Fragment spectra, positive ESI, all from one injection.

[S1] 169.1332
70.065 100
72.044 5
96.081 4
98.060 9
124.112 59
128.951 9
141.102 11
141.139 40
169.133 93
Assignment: Ion formula C9H17N2O+; adduct and structure open. Confidence 0.99. Eluted at 225 s.
Fragment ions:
  70.065: C4H8N+ (C5H9NO lost)
  72.044: C3H6NO+ (C6H11N lost)
  98.060: C5H8NO+ (C4H9N lost)
  124.112: C8H14N+ (CH3NO lost)
  141.102: C7H13N2O+ (C2H4 lost)
  141.139: C8H17N2+ (CO lost)
  169.133: C9H17N2O+ (precursor)

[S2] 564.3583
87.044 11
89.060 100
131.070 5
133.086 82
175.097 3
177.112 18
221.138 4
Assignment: Neutral formula C24H50O13 ([M+NH4]+); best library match dodecaethylene glycol, SMILES OCCOCCOCCOCCOCCOCCOCCOCCOCCOCCOCCOCCO. (Organic oxygen compounds / Organooxygen compounds). Eluted at 228 s.
Fragment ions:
  87.044: C4H7O2+
  89.060: C4H9O2+ from *CCOCCO
  131.070: C6H11O3+
  133.086: C6H13O3+ from *CCOCCOCCO
  175.097: C8H15O4+
  177.112: C8H17O4+ from *CCOCCOCCOCCO
  221.138: C10H21O5+ from *CCOCCOCCOCCOCCO

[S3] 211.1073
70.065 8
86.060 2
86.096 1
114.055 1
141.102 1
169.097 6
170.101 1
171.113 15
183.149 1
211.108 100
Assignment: Ion C10H15N2O3+, likely [M+H]+ of C10H14N2O3; structure open. Likely class: Carboxylic acids and derivatives. Confidence 0.92. Eluted at 229 s.
Candidates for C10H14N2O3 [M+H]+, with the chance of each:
  Cyclic-Pro-hyp, O=C1C2CC(O)CN2C(=O)C2CCCN12: 0.28
  not listed: 0.72
Fragment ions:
  70.065: C4H8N+
  86.060: C4H8NO+
  86.096: C5H12N+
  114.055: C5H8NO2+ (C5H7NO lost)
  141.102: C7H13N2O+ (C3H2O2 lost)
  169.097: C8H13N2O2+ (C2H2O lost)
  211.108: C10H15N2O3+ (precursor)

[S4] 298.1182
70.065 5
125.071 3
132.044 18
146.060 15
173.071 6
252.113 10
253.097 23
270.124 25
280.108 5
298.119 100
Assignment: Ion formula C16H16N3O3+; adduct and structure open. Confidence 1.00. Eluted at 233 s.
Fragment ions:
  70.065: C4H8N+
  125.071: C6H9N2O+
  132.044: C8H6NO+
  146.060: C9H8NO+
  173.071: C10H9N2O+
  252.113: C15H14N3O+ (CH2O2 lost)
  253.097: C15H13N2O2+ (CH3NO lost)
  270.124: C15H16N3O2+ (CO lost)
  280.108: C16H14N3O2+ (H2O lost)
  298.119: C16H16N3O3+ (precursor)

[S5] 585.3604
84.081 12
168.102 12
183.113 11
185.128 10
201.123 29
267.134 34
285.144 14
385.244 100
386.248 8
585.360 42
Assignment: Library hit: dehydroxynocardamine; C27H48N6O8; [M+H]+; O=C1CCC(=O)NCCCCCN(O)C(=O)CCC(=O)NCCCCCN(O)C(=O)CCC(=O)NCCCCCN1. Class: Phenylpropanoids and polyketides > Macrolactams. Eluted at 240 s.
Fragment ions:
  84.081: C5H10N+
  168.102: C9H14NO2+
  183.113: C9H15N2O2+
  185.128: C9H17N2O2+
  201.123: C9H17N2O3+
  267.134: C13H19N2O4+
  285.144: C13H21N2O5+
  385.244: C18H33N4O5+
  585.360: C27H49N6O8+ (precursor)

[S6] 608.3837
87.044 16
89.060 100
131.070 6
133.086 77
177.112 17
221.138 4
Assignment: C26H54O14, [M+NH4]+: HO-PEG13-OH or an isomer (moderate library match). O(CCOCCOCCO)CCOCCOCCOCCOCCOCCOCCOCCOCCOCCO. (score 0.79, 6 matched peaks). Eluted at 242 s.
Fragment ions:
  87.044: C4H7O2+
  89.060: C4H9O2+
  133.086: C6H13O3+
  177.112: C8H17O4+
  221.138: C10H21O5+

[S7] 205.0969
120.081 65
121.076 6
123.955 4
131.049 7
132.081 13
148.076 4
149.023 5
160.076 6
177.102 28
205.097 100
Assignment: Ion formula C11H13N2O2+; adduct and structure open. Likely class: Carboxylic acids and derivatives. Confidence 1.00. Eluted at 244 s.
Fragment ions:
  120.081: C8H10N+ (C3H3NO2 lost)
  121.076: C7H9N2+ (C4H4O2 lost)
  131.049: C9H7O+ (C2H6N2O lost)
  132.081: C9H10N+ (C2H3NO2 lost)
  148.076: C9H10NO+ (C2H3NO lost)
  160.076: C10H10NO+ (CH3NO lost)
  177.102: C10H13N2O+ (CO lost)
  205.097: C11H13N2O2+ (precursor)

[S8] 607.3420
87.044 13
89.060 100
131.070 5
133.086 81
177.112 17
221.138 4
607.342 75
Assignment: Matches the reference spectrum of dehydroxynocardamine. Formula C27H48N6O8, ion [M+Na]+, structure O=C1CCC(=O)NCCCCCN(O)C(=O)CCC(=O)NCCCCCN(O)C(=O)CCC(=O)NCCCCCN1. Belongs to Macrolactams. Eluted at 246 s.
Fragment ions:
  87.044: C4H7O2+
  131.070: C6H11O3+
  607.342: C27H48N6NaO8+ (precursor)

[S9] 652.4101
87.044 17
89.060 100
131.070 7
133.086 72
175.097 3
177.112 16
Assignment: [M+NH4]+ of C28H58O15. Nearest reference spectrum HO-PEG14-OH, OCCOCCOCCOCCOCCOCCOCCOCCOCCOCCOCCOCCOCCOCCO; the fit is partial, so an isomer is as likely. Eluted at 260 s.
Fragment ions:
  87.044: C4H7O2+
  89.060: C4H9O2+
  131.070: C6H11O3+
  133.086: C6H13O3+
  175.097: C8H15O4+
  177.112: C8H17O4+

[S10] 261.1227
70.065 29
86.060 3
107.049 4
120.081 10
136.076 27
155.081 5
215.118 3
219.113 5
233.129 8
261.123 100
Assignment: Ion C14H17N2O3+, likely [M+H]+ of C14H16N2O3; structure open. Likely class: Carboxylic acids and derivatives. Confidence 0.96. Eluted at 261 s.
Candidates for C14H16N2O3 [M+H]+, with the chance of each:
  cyclo(-L-Phe-D-6-Hyp), O=C1C(Cc2ccccc2)N=C(O)C2(O)CCCN12: 0.18
  cyclo(Phe-4-Hyp), O=C1C(Cc2ccccc2)N=C(O)C2CC(O)CN12: 0.13
  cyclo(tyrosyl-prolyl), O=C1NC(Cc2ccc(O)cc2)C(=O)N2CCCC12: 0.13
  O=C1NC(Cc2ccccc2)C(=O)N2CCC(O)C12: 0.05
  3S-hydroxylcyclo(S-Pro-S-Phe), O=C1NC(Cc2ccccc2)C(=O)N2C(O)CCC12: 0.04
  not listed: 0.47
Fragment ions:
  70.065: C4H8N+
  86.060: C4H8NO+
  107.049: C7H7O+
  120.081: C8H10N+
  136.076: C8H10NO+
  155.081: C7H11N2O2+
  215.118: C13H15N2O+ (CH2O2 lost)
  219.113: C12H15N2O2+ (C2H2O lost)
  233.129: C13H17N2O2+ (CO lost)
  261.123: C14H17N2O3+ (precursor)

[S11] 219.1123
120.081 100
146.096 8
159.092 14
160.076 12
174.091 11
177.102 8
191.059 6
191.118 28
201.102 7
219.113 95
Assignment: Ion formula C12H15N2O2+; adduct and structure open. Likely class: Carboxylic acids and derivatives. Confidence 1.00. Eluted at 261 s.
Fragment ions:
  120.081: C8H10N+ (C4H5NO2 lost)
  146.096: C10H12N+ (C2H3NO2 lost)
  159.092: C10H11N2+ (C2H4O2 lost)
  160.076: C10H10NO+ (C2H5NO lost)
  174.091: C11H12NO+ (CH3NO lost)
  177.102: C10H13N2O+ (C2H2O lost)
  191.118: C11H15N2O+ (CO lost)
  201.102: C12H13N2O+ (H2O lost)
  219.113: C12H15N2O2+ (precursor)

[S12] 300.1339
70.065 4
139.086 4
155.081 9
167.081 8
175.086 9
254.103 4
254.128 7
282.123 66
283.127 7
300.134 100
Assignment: Ion C16H18N3O3+, likely [M+H]+ of C16H17N3O3; structure open. Confidence 0.96. Eluted at 262 s.
Candidates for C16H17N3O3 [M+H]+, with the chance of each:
  O=C1C2CC3(O)c4ccccc4NC3N2C(=O)C2CCCN12: 0.45
  O=C1NC(CC23OC2Nc2ccccc23)C(=O)N2CCCC12 (in silico): 0.03
  not listed: 0.52
Fragment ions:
  70.065: C4H8N+
  139.086: C7H11N2O+
  155.081: C7H11N2O2+
  167.081: C8H11N2O2+
  175.086: C10H11N2O+
  254.128: C15H16N3O+ (CH2O2 lost)
  282.123: C16H16N3O2+ (H2O lost)
  300.134: C16H18N3O3+ (precursor)

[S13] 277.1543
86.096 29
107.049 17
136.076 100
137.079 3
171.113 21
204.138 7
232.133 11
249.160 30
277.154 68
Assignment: [M+H]+, C15H20N2O3, CC(C)CC1NC(=O)C(Cc2ccc(O)cc2)NC1=O, Cyclo(Tyr-Leu) [level 2] A positional isomer or stereoisomer could give the same spectrum. (Carboxylic acids and derivatives). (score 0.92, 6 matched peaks). Eluted at 268 s.
Fragment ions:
  86.096: C5H12N+
  107.049: C7H7O+
  136.076: C8H10NO+
  171.113: C8H15N2O2+
  232.133: C14H18NO2+ (CH3NO lost)
  249.160: C14H21N2O2+ (CO lost)
  277.154: C15H21N2O3+ (precursor)

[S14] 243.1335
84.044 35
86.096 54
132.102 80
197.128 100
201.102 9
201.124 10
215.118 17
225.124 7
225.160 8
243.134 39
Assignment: Ion C11H19N2O4+, likely [M+H]+ of C11H18N2O4; structure open. Likely class: Carboxylic acids and derivatives. Confidence 0.80. Eluted at 270 s.
Candidates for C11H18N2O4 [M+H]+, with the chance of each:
  3-(5-butan-2-yl-3,6-dioxopiperazin-2-yl)propanoic acid, CCC(C)C1NC(=O)C(CCC(=O)O)NC1=O: 0.07
  PyroglutamylIsoleucine, CCC(C)C(NC(=O)C1CCC(=O)N1)C(=O)O: 0.06
  Pyroglutamylleucine, CC(C)CC(NC(=O)C1CCC(=O)N1)C(=O)O: 0.05
  not listed: 0.82
Fragment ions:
  84.044: C4H6NO+
  86.096: C5H12N+
  132.102: C6H14NO2+
  197.128: C10H17N2O2+ (CH2O2 lost)
  201.124: C9H17N2O3+ (C2H2O lost)
  225.124: C11H17N2O3+ (H2O lost)
  243.134: C11H19N2O4+ (precursor)

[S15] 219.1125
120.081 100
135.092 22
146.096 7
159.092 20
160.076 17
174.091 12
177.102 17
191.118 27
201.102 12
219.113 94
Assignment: Ion C12H15N2O2+, likely [M+H]+ of C12H14N2O2; structure open. Likely class: Carboxylic acids and derivatives. Confidence 0.87. Eluted at 281 s.
Candidates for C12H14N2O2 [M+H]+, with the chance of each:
  Cyclo(L-Phe-Ala), CC1NC(=O)C(Cc2ccccc2)NC1=O: 0.31
  not listed: 0.69
Fragment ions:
  120.081: C8H10N+ (C4H5NO2 lost)
  135.092: C8H11N2+ (C4H4O2 lost)
  146.096: C10H12N+ (C2H3NO2 lost)
  159.092: C10H11N2+ (C2H4O2 lost)
  160.076: C10H10NO+ (C2H5NO lost)
  174.091: C11H12NO+ (CH3NO lost)
  177.102: C10H13N2O+ (C2H2O lost)
  191.118: C11H15N2O+ (CO lost)
  201.102: C12H13N2O+ (H2O lost)
  219.113: C12H15N2O2+ (precursor)

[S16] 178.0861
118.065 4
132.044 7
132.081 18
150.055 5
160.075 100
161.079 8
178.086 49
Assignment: Ion C10H12NO2+, likely [M+H]+ of C10H11NO2; structure open. Confidence 0.89. Eluted at 291 s.
Candidates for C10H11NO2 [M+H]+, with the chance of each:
  3-(2-hydroxyethyl)-1,3-dihydroindol-2-one, O=C1Nc2ccccc2C1CCO: 0.09
  3-hydroxy-1,3,4,5-tetrahydro-1-benzazepin-2-one, O=C1Nc2ccccc2CCC1O: 0.08
  3a-Hydroxyfuroindoline, OC12CCOC1Nc1ccccc12: 0.04
  CC1c2ccccc2NC(=O)C1O (in silico): 0.03
  not listed: 0.76
Fragment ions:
  132.044: C8H6NO+ (C2H6O lost)
  132.081: C9H10N+ (CH2O2 lost)
  150.055: C8H8NO2+ (C2H4 lost)
  160.075: C10H10NO+ (H2O lost)
  178.086: C10H12NO2+ (precursor)

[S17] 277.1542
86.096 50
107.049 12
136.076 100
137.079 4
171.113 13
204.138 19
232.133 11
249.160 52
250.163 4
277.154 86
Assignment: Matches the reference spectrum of Cyclo(Tyr-Leu). Formula C15H20N2O3, ion [M+H]+, structure N1C(=O)C(CC(C)C)NC(=O)C1Cc1ccc(O)cc1. A positional isomer or stereoisomer could give the same spectrum. Belongs to Organic acids and derivatives > Carboxylic acids and derivatives. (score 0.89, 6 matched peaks). Eluted at 294 s.
Fragment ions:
  86.096: C5H12N+
  107.049: C7H7O+
  136.076: C8H10NO+
  171.113: C8H15N2O2+
  232.133: C14H18NO2+ (CH3NO lost)
  249.160: C14H21N2O2+ (CO lost)
  277.154: C15H21N2O3+ (precursor)

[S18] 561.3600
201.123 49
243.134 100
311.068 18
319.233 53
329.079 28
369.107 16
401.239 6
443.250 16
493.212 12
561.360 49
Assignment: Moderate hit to deferoxamine, CC(=O)N(O)CCCCCNC(=O)CCC(=O)N(O)CCCCCNC(=O)CCC(=O)N(O)CCCCCN; C25H48N6O8 as [M+H]+. The formula is firmer than the structure. Belongs to Organic acids and derivatives > Carboxylic acids and derivatives. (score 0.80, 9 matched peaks). Eluted at 305 s.
Fragment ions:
  201.123: C9H17N2O3+
  243.134: C11H19N2O4+
  319.233: C14H31N4O4+
  401.239: C18H33N4O6+
  443.250: C20H35N4O7+
  561.360: C25H49N6O8+ (precursor)

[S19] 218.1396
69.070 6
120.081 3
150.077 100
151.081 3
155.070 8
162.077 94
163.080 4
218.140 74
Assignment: Ion formula C11H16N5+; adduct and structure open. Confidence 1.00. Eluted at 313 s.
Fragment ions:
  69.070: C5H9+
  150.077: C6H8N5+ (C5H8 lost)
  162.077: C7H8N5+ (C4H8 lost)
  218.140: C11H16N5+ (precursor)

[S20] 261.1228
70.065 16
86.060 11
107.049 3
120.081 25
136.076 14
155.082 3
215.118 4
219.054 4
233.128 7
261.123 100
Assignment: Ion formula C14H17N2O3+; adduct and structure open. Likely class: Carboxylic acids and derivatives. Confidence 1.00. Eluted at 322 s.
Fragment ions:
  70.065: C4H8N+
  86.060: C4H8NO+
  107.049: C7H7O+
  120.081: C8H10N+
  136.076: C8H10NO+
  155.082: C7H11N2O2+
  215.118: C13H15N2O+ (CH2O2 lost)
  233.128: C13H17N2O2+ (CO lost)
  261.123: C14H17N2O3+ (precursor)

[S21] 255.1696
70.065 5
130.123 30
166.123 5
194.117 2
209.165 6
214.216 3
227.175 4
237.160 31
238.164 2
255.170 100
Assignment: Ion C13H23N2O3+, likely [M+H]+ of C13H22N2O3; structure open. Likely class: Carboxylic acids and derivatives. Confidence 0.77. Eluted at 332 s.
Fragment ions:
  70.065: C4H8N+
  130.123: C7H16NO+
  166.123: C10H16NO+ (C3H7NO2 lost)
  194.117: C11H16NO2+ (C2H7NO lost)
  209.165: C12H21N2O+ (CH2O2 lost)
  227.175: C12H23N2O2+ (CO lost)
  237.160: C13H21N2O2+ (H2O lost)
  255.170: C13H23N2O3+ (precursor)

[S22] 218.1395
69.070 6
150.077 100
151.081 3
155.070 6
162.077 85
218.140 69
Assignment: Ion C11H16N5+, likely [M+H]+ of C11H15N5; structure open. Confidence 0.99. Eluted at 334 s.
Candidates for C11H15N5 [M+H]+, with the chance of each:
  9-methyl-N-(3-methylbut-2-enyl)purin-6-amine, CC(C)=CCNc1ncnc2c1ncn2C: 0.38
  CC(C)=CCNc1ncnc2c1cnn2C: 0.17
  N-methyl-N-(3-methylbut-2-enyl)-7H-purin-6-amine, CC(C)=CCN(C)c1ncnc2nc[nH]c12: 0.04
  7-methyl-N-(3-methylbut-2-enyl)purin-6-amine, CC(C)=CCNc1ncnc2ncn(C)c12: 0.03
  not listed: 0.38
Fragment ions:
  69.070: C5H9+
  150.077: C6H8N5+ (C5H8 lost)
  162.077: C7H8N5+ (C4H8 lost)
  218.140: C11H16N5+ (precursor)

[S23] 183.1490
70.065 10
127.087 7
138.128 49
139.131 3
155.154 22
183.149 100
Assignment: Tentative composition C10H19N2O+. Likely class: Carboxylic acids and derivatives. Confidence 0.81. Eluted at 342 s.
Fragment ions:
  70.065: C4H8N+
  127.087: C6H11N2O+ (C4H8 lost)
  138.128: C9H16N+ (CH3NO lost)
  155.154: C9H19N2+ (CO lost)
  183.149: C10H19N2O+ (precursor)

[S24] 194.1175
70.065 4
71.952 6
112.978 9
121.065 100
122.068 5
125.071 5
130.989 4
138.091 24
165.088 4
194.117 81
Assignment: Ion C11H16NO2+, likely [M+H]+ of C11H15NO2; structure open. Likely class: Phenols. Confidence 0.94. Eluted at 343 s.
Candidates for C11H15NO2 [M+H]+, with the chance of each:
  N-[2-(4-hydroxyphenyl)ethyl]propanamide, CCC(=O)NCCc1ccc(O)cc1: 0.47
  not listed: 0.53
Fragment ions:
  121.065: C8H9O+ (C3H7NO lost)
  138.091: C8H12NO+ (C3H4O lost)
  194.117: C11H16NO2+ (precursor)

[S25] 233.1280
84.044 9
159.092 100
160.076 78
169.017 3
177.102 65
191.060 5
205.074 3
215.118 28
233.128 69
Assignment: Ion C13H17N2O2+, likely [M+H]+ of C13H16N2O2; structure open. Likely class: Indoles and derivatives. Confidence 0.96. Eluted at 377 s.
Candidates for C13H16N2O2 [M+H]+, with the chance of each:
  C3:0 Serotonin, CCC(=O)NCCc1c[nH]c2ccc(O)cc12 (in silico): 0.10
  not listed: 0.90
Fragment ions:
  84.044: C4H6NO+
  159.092: C10H11N2+ (C3H6O2 lost)
  160.076: C10H10NO+ (C3H7NO lost)
  177.102: C10H13N2O+ (C3H4O lost)
  215.118: C13H15N2O+ (H2O lost)
  233.128: C13H17N2O2+ (precursor)

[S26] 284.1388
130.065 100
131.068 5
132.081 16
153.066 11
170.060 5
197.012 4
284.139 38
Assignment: cyclo(L-Trp-L-Pro), C16H17N3O2, [M+H]+, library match (level 2). SMILES O=C1NC(Cc2c[nH]c3ccccc23)C(=O)N2CCCC12. (Organic acids and derivatives / Carboxylic acids and derivatives). Eluted at 383 s.
Fragment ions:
  130.065: C9H8N+ indolylmethyl (quinolinium)
  132.081: C9H10N+ from *Cc1c[nH]c2ccccc12
  153.066: C7H9N2O2+ from *C1NC(=O)C2CCCN2C1=O
  170.060: C11H8NO+
  284.139: C16H18N3O2+ (precursor)

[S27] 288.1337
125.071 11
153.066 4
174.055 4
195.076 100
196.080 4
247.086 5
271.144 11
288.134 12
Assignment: Ion formula C15H18N3O3+; adduct and structure open. Confidence 0.94. Eluted at 383 s.
Fragment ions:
  125.071: C6H9N2O+
  153.066: C7H9N2O2+
  195.076: C9H11N2O3+ (C6H7N lost)
  288.134: C15H18N3O3+ (precursor)

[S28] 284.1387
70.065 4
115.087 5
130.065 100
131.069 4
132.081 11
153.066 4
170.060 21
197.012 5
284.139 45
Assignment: Putatively cyclo(L-Trp-L-Pro) (C16H17N3O2, [M+H]+): O=C1NC(Cc2c[nH]c3ccccc23)C(=O)N2CCCC12. Belongs to Organic acids and derivatives / Carboxylic acids and derivatives. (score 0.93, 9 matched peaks). Eluted at 456 s.
Fragment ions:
  115.087: C5H11N2O+
  130.065: C9H8N+ indolylmethyl (quinolinium)
  132.081: C9H10N+ from *Cc1c[nH]c2ccccc12
  153.066: C7H9N2O2+ from *C1NC(=O)C2CCCN2C1=O
  170.060: C11H8NO+
  284.139: C16H18N3O2+ (precursor)

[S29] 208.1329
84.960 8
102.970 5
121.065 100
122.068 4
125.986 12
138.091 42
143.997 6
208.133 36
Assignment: Ion formula C12H18NO2+; adduct and structure open. Likely class: Phenols. Confidence 1.00. Eluted at 465 s.
Fragment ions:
  121.065: C8H9O+ (C4H9NO lost)
  138.091: C8H12NO+ (C4H6O lost)
  208.133: C12H18NO2+ (precursor)

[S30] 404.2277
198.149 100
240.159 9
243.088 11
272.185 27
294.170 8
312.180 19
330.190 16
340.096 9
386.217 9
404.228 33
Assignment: Tentative composition C19H34NO8+. Confidence 0.80. Eluted at 504 s.
Fragment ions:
  198.149: C11H20NO2+
  240.159: C13H22NO3+
  272.185: C14H26NO4+
  294.170: C16H24NO4+
  312.180: C16H26NO5+ (C3H8O3 lost)
  330.190: C16H28NO6+ (C3H6O2 lost)
  386.217: C19H32NO7+ (H2O lost)
  404.228: C19H34NO8+ (precursor)

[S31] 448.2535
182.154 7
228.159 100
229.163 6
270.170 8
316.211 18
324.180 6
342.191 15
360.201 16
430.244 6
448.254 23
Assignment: Tentative composition C21H38NO9+. Confidence 0.57. Eluted at 508 s.
Fragment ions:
  182.154: C11H20NO+
  228.159: C12H22NO3+
  270.170: C14H24NO4+
  316.211: C16H30NO5+
  342.191: C17H28NO6+
  360.201: C17H30NO7+ (C4H8O2 lost)
  430.244: C21H36NO8+ (H2O lost)
  448.254: C21H38NO9+ (precursor)

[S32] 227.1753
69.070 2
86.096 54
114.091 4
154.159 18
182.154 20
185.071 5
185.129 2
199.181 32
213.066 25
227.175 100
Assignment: Ion C12H23N2O2+, likely [M+H]+ of C12H22N2O2; structure open. Likely class: Carboxylic acids and derivatives. Confidence 0.95. Eluted at 524 s.
Candidates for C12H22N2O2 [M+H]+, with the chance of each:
  Cyclo(L-leucyl-leucyl), CC(C)CC1NC(=O)C(CC(C)C)NC1=O: 0.51
  Cyclo-(Leu-Ile), CCC(C)C1N=C(O)C(CC(C)C)N=C1O: 0.04
  not listed: 0.45
Fragment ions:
  69.070: C5H9+
  86.096: C5H12N+
  114.091: C6H12NO+
  154.159: C10H20N+ (C2H3NO2 lost)
  182.154: C11H20NO+ (CH3NO lost)
  199.181: C11H23N2O+ (CO lost)
  227.175: C12H23N2O2+ (precursor)

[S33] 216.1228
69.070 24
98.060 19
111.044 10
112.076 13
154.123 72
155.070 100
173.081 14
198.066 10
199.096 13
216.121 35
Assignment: Ion formula C10H18NO4+; adduct and structure open. Confidence 0.98. Eluted at 524 s.
Fragment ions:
  69.070: C5H9+
  98.060: C5H8NO+
  111.044: C6H7O2+
  112.076: C6H10NO+
  154.123: C9H16NO+ (CH2O3 lost)
  155.070: C8H11O3+ (C2H7NO lost)
  173.081: C8H13O4+ (C2H5N lost)
  199.096: C10H15O4+ (NH3 lost)
  216.121: C10H18NO4+ (precursor)

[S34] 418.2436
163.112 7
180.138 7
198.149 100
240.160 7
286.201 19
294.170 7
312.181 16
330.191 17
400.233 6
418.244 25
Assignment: Ion C20H36NO8+; neutral C20H35NO8, RDBE 4; structure open. Eluted at 539 s.
Fragment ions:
  163.112: C11H15O+
  180.138: C11H18NO+
  198.149: C11H20NO2+
  240.160: C13H22NO3+
  286.201: C15H28NO4+
  312.181: C16H26NO5+
  330.191: C16H28NO6+ (C4H8O2 lost)
  400.233: C20H34NO7+ (H2O lost)
  418.244: C20H36NO8+ (precursor)

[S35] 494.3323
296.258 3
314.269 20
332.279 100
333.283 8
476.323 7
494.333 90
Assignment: Ion C24H48NO9+, likely [M+H]+ of C24H47NO9; structure open. Likely class: Fatty Acyls. Confidence 0.97. Eluted at 540 s.
Fragment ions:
  314.269: C18H36NO3+
  332.279: C18H38NO4+
  476.323: C24H46NO8+ (H2O lost)
  494.333: C24H48NO9+ (precursor)

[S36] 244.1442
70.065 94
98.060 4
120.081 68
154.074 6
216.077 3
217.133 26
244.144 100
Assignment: Ion formula C14H18N3O+; adduct and structure open. Likely class: Carboxylic acids and derivatives. Confidence 0.98. Eluted at 540 s.
Candidates, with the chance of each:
  NC(=O)C(Cc1ccccc1)NC(=O)C1CCCN1 as [M+H-H2O]+: 0.26
  N-[(1S)-1-cyano-2-phenylethyl]pyrrolidine-2-carboxamide, N#CC(Cc1ccccc1)NC(=O)C1CCCN1 as [M+H]+: 0.15
  1-[(2S)-2-amino-3-phenylpropanoyl]pyrrolidine-2-carboxamide, NC(=O)C1CCCN1C(=O)C(N)Cc1ccccc1 as [M+H-H2O]+: 0.13
  N#CC1CCCN1C(=O)C(N)Cc1ccccc1 as [M+H]+: 0.05
  not listed: 0.41
Fragment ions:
  70.065: C4H8N+
  98.060: C5H8NO+
  120.081: C8H10N+
  217.133: C13H17N2O+ (HCN lost)
  244.144: C14H18N3O+ (precursor)

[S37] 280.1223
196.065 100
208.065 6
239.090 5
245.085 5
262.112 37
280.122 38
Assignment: Ion C12H18N5OS+, likely [M+H]+ of C12H17N5OS; structure open. Confidence 0.97. Eluted at 544 s.
Candidates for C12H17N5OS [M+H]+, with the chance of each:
  CSc1nc(NCC=C(C)CO)c2c(ncn2C)n1: 0.19
  CSc1nc(NCC=C(C)CO)c2ncn(C)c2n1 (in silico): 0.06
  CSc1nc(N(C)CC=C(C)CO)c2[nH]cnc2n1 (in silico): 0.04
  not listed: 0.71
Fragment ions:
  196.065: C7H10N5S+ (C5H8O lost)
  208.065: C8H10N5S+ (C4H8O lost)
  245.085: C12H13N4S+ (H2O + NH3 lost)
  262.112: C12H16N5S+ (H2O lost)
  280.122: C12H18N5OS+ (precursor)

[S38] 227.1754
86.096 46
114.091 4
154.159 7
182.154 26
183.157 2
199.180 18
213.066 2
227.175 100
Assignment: Ion formula C12H23N2O2+; adduct and structure open. Likely class: Carboxylic acids and derivatives. Confidence 1.00. Eluted at 544 s.
Fragment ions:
  86.096: C5H12N+
  114.091: C6H12NO+
  154.159: C10H20N+ (C2H3NO2 lost)
  182.154: C11H20NO+ (CH3NO lost)
  199.180: C11H23N2O+ (CO lost)
  227.175: C12H23N2O2+ (precursor)

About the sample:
Source: Micromonospora chokoriensis
Mass spectrometer: Q Exactive
Method: Q Exactive
Extract: Bligh and Dyer extraction, lower layer, methanol reconstituted
Medium: A1 agar
Project: Micromonospora DesFerrioxamines
Keywords: Micromonospora, Desferrioxamine, Ferrioxamine
Accession: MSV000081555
